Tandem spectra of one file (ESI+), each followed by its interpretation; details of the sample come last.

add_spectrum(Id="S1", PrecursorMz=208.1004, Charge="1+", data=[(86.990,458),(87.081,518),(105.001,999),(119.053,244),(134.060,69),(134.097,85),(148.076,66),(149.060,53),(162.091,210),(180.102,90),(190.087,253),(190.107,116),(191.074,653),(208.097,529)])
Unknown. Retention time: 3.9 min.

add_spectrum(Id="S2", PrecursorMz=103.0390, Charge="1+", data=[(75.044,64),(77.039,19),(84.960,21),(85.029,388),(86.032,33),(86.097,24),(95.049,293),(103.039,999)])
Likely formula C4H6O3 ([M+H]+, ion C4H7O3+). Retention time: 3.9 min.
Structure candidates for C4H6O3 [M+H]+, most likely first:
  20% Acetoacetic acid, CC(=O)CC(=O)O
  7% 3-hydroxyoxolan-2-one, O=C1OCCC1O
  5% O=C1CC(O)CO1
  4% 2-Oxobutyric acid, CCC(=O)C(=O)O
  64% none of these

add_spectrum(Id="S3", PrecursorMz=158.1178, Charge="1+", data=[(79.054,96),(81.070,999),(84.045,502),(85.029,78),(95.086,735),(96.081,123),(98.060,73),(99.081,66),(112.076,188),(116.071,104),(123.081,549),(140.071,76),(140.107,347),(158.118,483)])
Likely formula C8H15NO2 ([M+H]+, ion C8H16NO2+). Retention time: 3.6 min.

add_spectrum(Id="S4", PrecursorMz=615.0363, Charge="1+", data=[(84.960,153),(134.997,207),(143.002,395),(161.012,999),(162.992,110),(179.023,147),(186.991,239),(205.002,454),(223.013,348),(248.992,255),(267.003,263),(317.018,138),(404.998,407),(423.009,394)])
Not annotated. Retention time: 4.2 min.

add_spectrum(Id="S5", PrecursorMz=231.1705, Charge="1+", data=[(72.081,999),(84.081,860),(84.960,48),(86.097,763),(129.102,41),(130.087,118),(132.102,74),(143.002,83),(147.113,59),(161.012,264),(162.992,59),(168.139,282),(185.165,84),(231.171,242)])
Fragment formulas: 185.165 C10H21N2O+, 168.139 C10H18NO+, 130.087 C6H12NO2+, 86.097 C5H12N+, 84.081 C5H10N+, 72.081 C4H10N+. Composition C11H23N2O3+; not identified further. Class: Carboxylic acids and derivatives. Retention time: 5.5 min.

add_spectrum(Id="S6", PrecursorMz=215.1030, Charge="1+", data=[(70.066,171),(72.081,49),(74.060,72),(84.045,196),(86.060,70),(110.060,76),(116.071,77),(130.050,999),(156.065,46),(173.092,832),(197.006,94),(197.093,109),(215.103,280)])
Main product ions: 173.092 C7H13N2O3+, 130.050 C5H8NO3+, 84.045 C4H6NO+, 70.066 C4H8N+. Composition C9H15N2O4+; not identified further. Retention time: 3.5 min.

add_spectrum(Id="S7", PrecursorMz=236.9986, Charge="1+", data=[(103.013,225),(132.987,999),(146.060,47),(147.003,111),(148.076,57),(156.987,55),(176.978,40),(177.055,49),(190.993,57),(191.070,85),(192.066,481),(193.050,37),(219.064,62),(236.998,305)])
No confident match or formula. Retention time: 6.6 min.

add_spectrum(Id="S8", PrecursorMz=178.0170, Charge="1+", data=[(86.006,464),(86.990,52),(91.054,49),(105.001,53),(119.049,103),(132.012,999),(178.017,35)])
Peaks explained: 132.012 C4H6NO2S+, 105.001 C3H5O2S+, 86.990 C3H3OS+, 86.006 C3H4NS+. Composition C5H8NO4S+; not identified further. Class: Carboxylic acids and derivatives. Retention time: 4.1 min.

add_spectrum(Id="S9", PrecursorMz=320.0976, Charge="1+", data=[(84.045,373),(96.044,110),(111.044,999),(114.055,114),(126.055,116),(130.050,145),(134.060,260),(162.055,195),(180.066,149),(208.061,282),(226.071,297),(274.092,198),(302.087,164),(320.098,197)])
Fragments: 226.071 C10H12NO5+, 208.061 C10H10NO4+, 111.044 C6H7O2+, 84.045 C4H6NO+. Composition C12H18NO9+; not identified further. Retention time: 4.1 min.

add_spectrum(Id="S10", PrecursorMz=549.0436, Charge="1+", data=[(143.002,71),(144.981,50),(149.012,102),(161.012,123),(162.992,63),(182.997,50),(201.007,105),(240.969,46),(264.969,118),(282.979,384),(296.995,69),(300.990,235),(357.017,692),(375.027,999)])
No confident match or formula. Retention time: 4.2 min.

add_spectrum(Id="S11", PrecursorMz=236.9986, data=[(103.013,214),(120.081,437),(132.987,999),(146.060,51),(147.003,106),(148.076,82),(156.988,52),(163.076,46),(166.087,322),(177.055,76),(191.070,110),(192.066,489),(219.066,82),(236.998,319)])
Unknown. Retention time: 6.2 min.

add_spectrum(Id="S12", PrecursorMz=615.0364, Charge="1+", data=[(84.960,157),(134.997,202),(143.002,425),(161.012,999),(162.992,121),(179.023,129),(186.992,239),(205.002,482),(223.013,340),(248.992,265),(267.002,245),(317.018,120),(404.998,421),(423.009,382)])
Not annotated. Retention time: 5.0 min.

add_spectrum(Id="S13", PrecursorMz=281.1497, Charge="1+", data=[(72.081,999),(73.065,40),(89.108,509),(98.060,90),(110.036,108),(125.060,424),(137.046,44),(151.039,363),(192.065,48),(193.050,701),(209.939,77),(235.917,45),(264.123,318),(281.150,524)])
Peaks explained: 264.123 C14H18NO4+, 193.050 C10H9O4+, 151.039 C8H7O3+, 125.060 C7H9O2+, 89.108 C4H13N2+, 72.081 C4H10N+. Likely formula C14H20N2O4 ([M+H]+, ion C14H21N2O4+). Retention time: 6.5 min.
Structure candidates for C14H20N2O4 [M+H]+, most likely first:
  16% COc1cc(C(=O)CC(=O)NCCCCN)ccc1O (in silico)
  84% none of these

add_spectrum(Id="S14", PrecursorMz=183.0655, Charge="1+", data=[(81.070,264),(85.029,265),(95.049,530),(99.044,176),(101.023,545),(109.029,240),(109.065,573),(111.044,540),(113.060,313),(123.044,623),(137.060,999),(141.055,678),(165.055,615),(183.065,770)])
Peaks explained: 165.055 C9H9O3+, 141.055 C7H9O3+, 137.060 C8H9O2+, 123.044 C7H7O2+, 109.065 C7H9O+, 101.023 C4H5O3+. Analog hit: 2-(hydroxymethyl)benzoic acid | O=C(O)c1ccccc1CO | [M+H]+ | delta +30.0106 | +CH2O. That gives C9H10O4 ([M+H]+). The formula is firmer than the structure. Retention time: 5.0 min.

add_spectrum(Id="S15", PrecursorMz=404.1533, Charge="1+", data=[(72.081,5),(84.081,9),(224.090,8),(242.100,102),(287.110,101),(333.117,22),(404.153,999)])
Peaks explained: 287.110 C11H20NaO7+, 242.100 C9H17NNaO5+. Likely formula C15H27NO10 ([M+Na]+, ion C15H27NNaO10+). Retention time: 6.3 min.
Structure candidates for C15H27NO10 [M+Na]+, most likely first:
  19% CC(C)(COC1OC(CO)C(O)C(O)C1O)C(O)C(=O)NCCC(=O)O
  81% none of these

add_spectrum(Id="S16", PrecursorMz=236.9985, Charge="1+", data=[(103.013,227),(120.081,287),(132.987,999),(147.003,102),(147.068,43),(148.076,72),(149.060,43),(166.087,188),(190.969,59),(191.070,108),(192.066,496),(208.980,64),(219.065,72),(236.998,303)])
Unassigned. Retention time: 6.0 min.

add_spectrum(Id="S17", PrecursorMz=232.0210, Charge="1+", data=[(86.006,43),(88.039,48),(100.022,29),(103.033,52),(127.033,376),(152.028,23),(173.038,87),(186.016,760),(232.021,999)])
Peaks explained: 186.016 C6H8N3S2+, 173.038 C6H9N2O2S+, 127.033 C5H7N2S+, 103.033 C3H7N2S+. Likely formula C7H9N3O2S2 ([M+H]+, ion C7H10N3O2S2+). Retention time: 4.1 min.
Structure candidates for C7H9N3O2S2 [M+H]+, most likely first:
  13% O=C(O)C1CSC(N2CCNC2=S)=N1 (in silico)
  3% O=C(O)C1CSC(NC2=NCCS2)=N1 (in silico)
  84% none of these

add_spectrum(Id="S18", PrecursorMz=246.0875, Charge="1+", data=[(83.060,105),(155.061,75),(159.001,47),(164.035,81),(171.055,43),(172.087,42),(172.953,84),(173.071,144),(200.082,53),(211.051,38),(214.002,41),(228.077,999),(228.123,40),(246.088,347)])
Fragments: 228.077 C12H10N3O2+, 173.071 C10H9N2O+. Composition C12H12N3O3+; not identified further. Retention time: 4.3 min.

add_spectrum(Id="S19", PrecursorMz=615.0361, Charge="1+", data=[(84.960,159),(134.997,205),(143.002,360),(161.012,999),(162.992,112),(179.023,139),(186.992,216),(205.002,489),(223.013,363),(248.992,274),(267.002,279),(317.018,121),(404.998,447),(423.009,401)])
Unknown. Retention time: 5.3 min.

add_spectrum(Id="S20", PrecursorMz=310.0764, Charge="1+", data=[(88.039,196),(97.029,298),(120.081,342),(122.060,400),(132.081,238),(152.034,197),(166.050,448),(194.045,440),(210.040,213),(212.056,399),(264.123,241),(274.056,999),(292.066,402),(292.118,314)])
Main product ions: 292.066 C10H14NO9+, 274.056 C10H12NO8+, 212.056 C9H10NO5+, 194.045 C9H8NO4+, 166.050 C8H8NO3+, 122.060 C7H8NO+. Tentative composition C10H16NO10+. Retention time: 4.1 min.

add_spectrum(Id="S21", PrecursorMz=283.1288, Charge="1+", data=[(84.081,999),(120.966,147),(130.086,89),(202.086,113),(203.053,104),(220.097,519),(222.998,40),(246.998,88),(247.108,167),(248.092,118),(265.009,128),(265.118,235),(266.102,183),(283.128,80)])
Peaks explained: 265.118 C13H17N2O4+, 220.097 C12H14NO3+, 84.081 C5H10N+. Likely formula C13H18N2O5 ([M+H]+, ion C13H19N2O5+). Retention time: 3.9 min.
Structure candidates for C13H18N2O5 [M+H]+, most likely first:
  14% NCCCCC(Nc1cc(C(=O)O)ccc1O)C(=O)O (in silico)
  4% NCCCCC(Nc1c(O)cccc1C(=O)O)C(=O)O (in silico)
  82% none of these

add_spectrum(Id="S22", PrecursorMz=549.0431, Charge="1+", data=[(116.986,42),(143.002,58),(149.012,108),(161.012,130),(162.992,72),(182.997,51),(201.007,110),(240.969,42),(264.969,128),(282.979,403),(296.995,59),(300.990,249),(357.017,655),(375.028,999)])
No annotation. Retention time: 4.4 min.

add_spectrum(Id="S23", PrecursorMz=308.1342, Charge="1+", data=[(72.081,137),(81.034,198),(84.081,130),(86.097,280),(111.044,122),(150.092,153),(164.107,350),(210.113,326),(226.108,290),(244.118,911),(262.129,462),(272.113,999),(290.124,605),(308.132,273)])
Likely formula C12H21NO8 ([M+H]+, ion C12H22NO8+). Class: Carboxylic acids and derivatives. Retention time: 5.9 min.
Structure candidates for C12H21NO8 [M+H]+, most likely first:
  10% CC(C)CC(NC(=O)C1OC(O)C(O)C(O)C1O)C(=O)O (in silico)
  90% none of these

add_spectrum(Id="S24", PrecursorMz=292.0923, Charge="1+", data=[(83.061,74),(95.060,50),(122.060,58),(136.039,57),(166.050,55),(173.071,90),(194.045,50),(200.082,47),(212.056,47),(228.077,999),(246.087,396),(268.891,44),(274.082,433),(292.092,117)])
Peaks explained: 274.082 C13H12N3O4+, 246.087 C12H12N3O3+, 228.077 C12H10N3O2+. Likely formula C13H13N3O5 ([M+H]+, ion C13H14N3O5+). Class: Carboxylic acids and derivatives. Retention time: 4.0 min.

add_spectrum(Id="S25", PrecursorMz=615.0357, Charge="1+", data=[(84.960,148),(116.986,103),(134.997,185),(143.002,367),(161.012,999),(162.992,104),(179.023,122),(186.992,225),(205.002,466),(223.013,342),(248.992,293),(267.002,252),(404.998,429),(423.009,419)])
No annotation. Retention time: 4.4 min.

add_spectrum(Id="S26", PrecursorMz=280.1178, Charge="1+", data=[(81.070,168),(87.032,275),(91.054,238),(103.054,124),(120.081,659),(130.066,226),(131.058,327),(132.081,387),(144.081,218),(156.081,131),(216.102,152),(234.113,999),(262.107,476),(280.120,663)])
No confident match or formula. Retention time: 6.0 min.

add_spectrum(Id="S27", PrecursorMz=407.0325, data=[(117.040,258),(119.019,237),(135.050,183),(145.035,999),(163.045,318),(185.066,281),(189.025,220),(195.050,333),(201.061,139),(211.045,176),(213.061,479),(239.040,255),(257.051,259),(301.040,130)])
Unknown. Retention time: 5.3 min.

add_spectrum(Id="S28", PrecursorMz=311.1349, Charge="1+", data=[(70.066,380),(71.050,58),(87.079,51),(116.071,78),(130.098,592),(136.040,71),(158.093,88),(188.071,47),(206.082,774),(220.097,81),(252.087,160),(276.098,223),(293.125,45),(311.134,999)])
Fragment formulas: 276.098 C13H14N3O4+, 206.082 C11H12NO3+, 130.098 C5H12N3O+, 70.066 C4H8N+. Likely formula C13H18N4O5 ([M+H]+, ion C13H19N4O5+). Retention time: 6.5 min.

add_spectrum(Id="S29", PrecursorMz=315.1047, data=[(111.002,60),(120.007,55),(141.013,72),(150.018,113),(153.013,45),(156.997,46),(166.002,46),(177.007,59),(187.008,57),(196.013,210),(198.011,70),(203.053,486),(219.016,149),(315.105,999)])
No annotation. Retention time: 5.4 min.

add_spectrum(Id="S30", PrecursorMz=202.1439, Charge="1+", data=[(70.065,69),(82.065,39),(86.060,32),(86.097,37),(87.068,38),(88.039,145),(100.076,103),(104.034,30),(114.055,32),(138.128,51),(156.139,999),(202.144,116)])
Main product ions: 156.139 C9H18NO+, 138.128 C9H16N+, 100.076 C5H10NO+, 88.039 C3H6NO2+, 70.065 C4H8N+. Likely formula C10H19NO3 ([M+H]+, ion C10H20NO3+). Retention time: 3.7 min.
Structure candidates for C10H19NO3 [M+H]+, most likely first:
  8% CC(=O)C(C)NC(CC(C)C)C(=O)O (in silico)
  7% CCC(C)C(NC(C)C(C)=O)C(=O)O (in silico)
  85% none of these

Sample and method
Source: Solanum lycopersicum
Acquired on: Q Exactive
Method: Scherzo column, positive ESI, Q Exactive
Material: Skin
Extract: methanol-water (1:1)
Project: Tomato Endophyte Positive Mode
Repository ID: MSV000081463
